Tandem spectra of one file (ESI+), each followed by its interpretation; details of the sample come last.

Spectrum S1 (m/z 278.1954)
81.070 Th, 4
109.101 Th, 16 C8H13+
119.085 Th, 3
128.027 Th, 3
137.096 Th, 6 C9H13O+
155.106 Th, 4
173.117 Th, 5 C9H17O3+
199.132 Th, 100 C11H19O3+ (C2H9NO2 lost)
218.117 Th, 3
219.101 Th, 4
243.158 Th, 35 C13H23O4+ (H2O + NH3 lost)
Assignment: The ion is C13H28NO5+. Likely class: Fatty Acyls. Elutes at 3.0 min.

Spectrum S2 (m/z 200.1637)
79.054 Th, 6 C6H7+
81.070 Th, 100 C6H9+
83.049 Th, 3
83.085 Th, 6 C6H11+
85.065 Th, 52 C5H9O+
91.054 Th, 11 C7H7+
93.069 Th, 5 C7H9+
95.085 Th, 95 C7H11+
97.065 Th, 9 C6H9O+
97.101 Th, 2
99.080 Th, 10 C6H11O+
105.070 Th, 16 C8H9+ (C3H13NO2 lost)
107.085 Th, 7 C8H11+ (C3H11NO2 lost)
119.085 Th, 15 C9H11+ (C2H11NO2 lost)
121.101 Th, 13 C9H13+ (C2H9NO2 lost)
123.080 Th, 3
123.116 Th, 17 C9H15+ (C2H7NO2 lost)
128.950 Th, 5
135.116 Th, 3
135.945 Th, 2
137.132 Th, 10 C10H17+ (CH5NO2 lost)
146.961 Th, 5
147.116 Th, 59 C11H15+ (2 H2O + NH3 lost)
158.961 Th, 2
165.127 Th, 46 C11H17O+ (H2O + NH3 lost)
182.153 Th, 2
183.138 Th, 22 C11H19O2+ (NH3 lost)
200.164 Th, 12 C11H22NO2+ (precursor)
Assignment: The ion is C11H22NO2+. Elutes at 2.9 min.

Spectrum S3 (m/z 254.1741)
83.085 Th, 3
93.070 Th, 3
95.085 Th, 4
109.101 Th, 3
111.080 Th, 42 C7H11O+
135.080 Th, 3
139.075 Th, 100 C8H11O2+
149.132 Th, 6 C11H17+
151.148 Th, 7 C11H19+
177.127 Th, 24 C12H17O+ (C2H7NO2 lost)
195.137 Th, 94 C12H19O2+ (C2H5NO lost)
208.169 Th, 3
223.132 Th, 5 C13H19O3+ (CH5N lost)
236.164 Th, 28 C14H22NO2+ (H2O lost)
241.143 Th, 12
254.174 Th, 44 C14H24NO3+ (precursor)
Assignment: The ion is C14H24NO3+. Elutes at 2.9 min.

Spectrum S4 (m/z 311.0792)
92.049 Th, 4 C6H6N+ (*c1ccc(N)cc1)
108.044 Th, 25 C6H6NO+
110.060 Th, 1 C6H8NO+
127.050 Th, 2 C5H7N2O2+
154.061 Th, 3 C6H8N3O2+ (*Nc1cc(OC)nc(OC)n1)
155.068 Th, 4
156.011 Th, 48 C6H6NO2S+ (*S(=O)(=O)c1ccc(N)cc1)
156.076 Th, 55 C6H10N3O2+ (*Nc1cc(OC)nc(OC)n1)
173.058 Th, 3
218.022 Th, 10 C6H8N3O4S+ (*S(=O)(=O)Nc1cc(OC)nc(OC)n1)
230.079 Th, 3
245.102 Th, 17 C12H13N4O2+ (H2O2S lost)
311.079 Th, 100 C12H15N4O4S+ (precursor)
Assignment: Putatively Sulfadimethoxine (C12H14N4O4S, [M+H]+): COc1cc(NS(=O)(=O)c2ccc(N)cc2)nc(OC)n1. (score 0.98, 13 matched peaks). Elutes at 2.9 min.

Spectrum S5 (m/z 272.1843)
83.086 Th, 5 C6H11+
84.960 Th, 7
95.085 Th, 5 C7H11+
101.023 Th, 5 C4H5O3+
111.080 Th, 13 C7H11O+
129.091 Th, 7 C7H13O2+
135.116 Th, 5 C10H15+
139.075 Th, 58 C8H11O2+
157.086 Th, 100 C8H13O3+
159.116 Th, 8 C12H15+
170.117 Th, 6 C9H16NO2+
173.132 Th, 5 C13H17+ (CH9NO4 lost)
177.127 Th, 11 C12H17O+ (C2H9NO3 lost)
185.080 Th, 57 C9H13O4+ (C5H13N lost)
192.910 Th, 8
195.138 Th, 35 C12H19O2+ (C2H7NO2 lost)
198.112 Th, 7 C10H16NO3+ (C4H10O lost)
201.127 Th, 9 C14H17O+ (H9NO3 lost)
210.921 Th, 6
213.148 Th, 22 C12H21O3+ (C2H5NO lost)
219.137 Th, 28 C14H19O2+ (2 H2O + NH3 lost)
237.148 Th, 34 C14H21O3+ (H2O + NH3 lost)
241.143 Th, 56 C13H21O4+ (CH5N lost)
248.900 Th, 7
254.174 Th, 49 C14H24NO3+ (H2O lost)
255.159 Th, 9 C14H23O4+ (NH3 lost)
266.910 Th, 5
272.187 Th, 14 C14H26NO4+ (precursor)
Assignment: The ion is C14H26NO4+. Elutes at 2.9 min.

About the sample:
Source: Homo sapiens
Acquired on: Q Exactive
Clinical group: no disease reported
Method: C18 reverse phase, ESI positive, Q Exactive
Extract: methanol-water (1:1)
Material: tooth powder
Project: phase2 1000 teeth
Repository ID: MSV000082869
